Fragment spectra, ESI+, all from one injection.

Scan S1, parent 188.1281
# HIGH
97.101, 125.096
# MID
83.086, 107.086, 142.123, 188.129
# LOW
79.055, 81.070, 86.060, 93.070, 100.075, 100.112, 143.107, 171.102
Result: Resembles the [M+H]+ spectrum of Azelaic acid (O=C(O)CCCCCCCC(=O)O, m/z 189.1121); the precursor differs by +HN -O. So [M+H]+ of C9H17NO3. Most simply O replaced by NH (such as acid to amide), position undetermined. The scaffold is a hypothesis. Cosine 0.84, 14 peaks. tR 646 s.
Peaks: m/z 79.055 C6H7+ | m/z 81.070 C6H9+ | m/z 83.086 C6H11+ | m/z 86.060 C4H8NO+ | m/z 93.070 C7H9+ | m/z 97.101 C7H13+ | m/z 100.112 C6H14N+ | m/z 107.086 C8H11+ | m/z 125.096 C8H13O+ | m/z 142.123 C8H16NO+ | m/z 143.107 C8H15O2+ | m/z 171.102 C9H15O3+ | m/z 188.129 C9H18NO3+ precursor

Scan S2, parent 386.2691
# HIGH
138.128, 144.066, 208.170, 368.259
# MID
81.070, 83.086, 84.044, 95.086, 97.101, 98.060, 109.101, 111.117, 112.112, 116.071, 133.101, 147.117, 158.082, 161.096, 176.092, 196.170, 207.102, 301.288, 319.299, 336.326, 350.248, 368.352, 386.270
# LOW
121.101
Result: The ion is C24H36NO3+. tR 656 s.
Peaks: m/z 81.070 C6H9+ | m/z 83.086 C6H11+ | m/z 84.044 C4H6NO+ | m/z 95.086 C7H11+ | m/z 97.101 C7H13+ | m/z 98.060 C5H8NO+ | m/z 109.101 C8H13+ | m/z 111.117 C8H15+ | m/z 112.112 C7H14N+ | m/z 116.071 C5H10NO2+ | m/z 121.101 C9H13+ | m/z 138.128 C9H16N+ | m/z 144.066 C6H10NO3+ | m/z 147.117 C11H15+ | m/z 158.082 C7H12NO3+ | m/z 161.096 C11H13O+ | m/z 196.170 C12H22NO+ | m/z 207.102 C12H15O3+ | m/z 208.170 C13H22NO+ | m/z 350.248 C24H32NO+ | m/z 368.259 C24H34NO2+ | m/z 386.270 C24H36NO3+ precursor

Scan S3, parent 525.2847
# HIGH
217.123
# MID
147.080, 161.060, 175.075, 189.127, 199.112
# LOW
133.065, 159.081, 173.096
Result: Ion C31H41O7+; neutral C31H40O7, RDBE 12; structure open. tR 661 s.
Peaks: m/z 147.080 C10H11O+ | m/z 161.060 C10H9O2+ | m/z 175.075 C11H11O2+ | m/z 189.127 C13H17O+ | m/z 199.112 C14H15O+ | m/z 217.123 C14H17O2+

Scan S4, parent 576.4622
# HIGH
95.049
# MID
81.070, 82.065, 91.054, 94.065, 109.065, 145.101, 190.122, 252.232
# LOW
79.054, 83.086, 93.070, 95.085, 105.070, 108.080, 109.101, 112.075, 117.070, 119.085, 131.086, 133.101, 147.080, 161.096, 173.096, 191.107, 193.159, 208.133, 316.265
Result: Best ion formula, uncertain: C35H62NO5+. tR 728 s.
Peaks: m/z 79.054 C6H7+ | m/z 81.070 C6H9+ | m/z 82.065 C5H8N+ | m/z 91.054 C7H7+ | m/z 93.070 C7H9+ | m/z 94.065 C6H8N+ | m/z 95.049 C6H7O+ | m/z 95.085 C7H11+ | m/z 105.070 C8H9+ | m/z 108.080 C7H10N+ | m/z 109.065 C7H9O+ | m/z 109.101 C8H13+ | m/z 119.085 C9H11+ | m/z 147.080 C10H11O+ | m/z 161.096 C11H13O+ | m/z 173.096 C12H13O+ | m/z 190.122 C12H16NO+ | m/z 193.159 C13H21O+ | m/z 208.133 C12H18NO2+ | m/z 252.232 C16H30NO+

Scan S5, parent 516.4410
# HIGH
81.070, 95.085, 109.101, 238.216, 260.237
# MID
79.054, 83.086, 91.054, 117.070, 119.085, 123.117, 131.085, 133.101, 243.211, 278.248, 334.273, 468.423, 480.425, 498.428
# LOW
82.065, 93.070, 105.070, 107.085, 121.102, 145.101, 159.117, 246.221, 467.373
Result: The ion is C33H58NO3+. tR 741 s.
Peaks: m/z 79.054 C6H7+ | m/z 81.070 C6H9+ | m/z 82.065 C5H8N+ | m/z 83.086 C6H11+ | m/z 91.054 C7H7+ | m/z 93.070 C7H9+ | m/z 95.085 C7H11+ | m/z 105.070 C8H9+ | m/z 107.085 C8H11+ | m/z 109.101 C8H13+ | m/z 117.070 C9H9+ | m/z 119.085 C9H11+ | m/z 121.102 C9H13+ | m/z 123.117 C9H15+ | m/z 131.085 C10H11+ | m/z 159.117 C12H15+ | m/z 238.216 C15H28NO+ | m/z 243.211 C18H27+ | m/z 246.221 C17H28N+ | m/z 260.237 C18H30N+ | m/z 278.248 C18H32NO+ | m/z 334.273 C21H36NO2+

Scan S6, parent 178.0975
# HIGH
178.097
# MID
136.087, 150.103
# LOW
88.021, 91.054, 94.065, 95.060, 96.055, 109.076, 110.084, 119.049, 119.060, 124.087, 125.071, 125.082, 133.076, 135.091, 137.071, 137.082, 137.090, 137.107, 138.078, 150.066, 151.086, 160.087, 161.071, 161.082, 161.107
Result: The ion is C9H12N3O+. tR 770 s.
Peaks: m/z 91.054 C7H7+ | m/z 94.065 C6H8N+ | m/z 95.060 C5H7N2+ | m/z 96.055 C4H6N3+ | m/z 109.076 C6H9N2+ | m/z 119.049 C8H7O+ | m/z 119.060 C7H7N2+ | m/z 124.087 C6H10N3+ | m/z 125.071 C6H9N2O+ | m/z 133.076 C8H9N2+ | m/z 135.091 C8H11N2+ | m/z 136.087 C7H10N3+ | m/z 137.071 C7H9N2O+ | m/z 138.078 C7H10N2O+• | m/z 150.066 C7H8N3O+ | m/z 150.103 C8H12N3+ | m/z 151.086 C8H11N2O+ | m/z 160.087 C9H10N3+ | m/z 161.071 C9H9N2O+ | m/z 178.097 C9H12N3O+ precursor

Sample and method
Source given for the study: environmental samples
Mass spectrometer: Q Exactive
Preparation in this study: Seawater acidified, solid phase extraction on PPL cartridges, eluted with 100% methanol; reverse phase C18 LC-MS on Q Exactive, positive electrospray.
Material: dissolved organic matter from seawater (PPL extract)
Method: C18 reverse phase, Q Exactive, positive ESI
Extract: solid phase extraction (PPL), methanol
Project: Lab ETNP 2017 and 2018
